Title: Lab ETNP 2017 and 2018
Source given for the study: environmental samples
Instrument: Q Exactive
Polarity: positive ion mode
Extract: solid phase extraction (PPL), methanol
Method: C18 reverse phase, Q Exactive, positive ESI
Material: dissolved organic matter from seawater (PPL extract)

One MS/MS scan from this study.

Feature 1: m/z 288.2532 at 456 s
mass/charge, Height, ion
257.2519, 3, 
256.2271, 100, C15H30NO2+ loss of CH4O
228.2264, 11, 
226.2136, 4, 
224.2011, 15, C14H26NO+ loss of C2H8O2
196.2061, 3, 
158.1540, 82, C9H20NO+
126.1279, 3, 
102.0914, 7, C5H12NO+
99.0806, 9, C6H11O+

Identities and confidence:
1 (288.2532): C16H34NO3+; most likely C16H33NO3 as [M+H]+. No structure assigned.
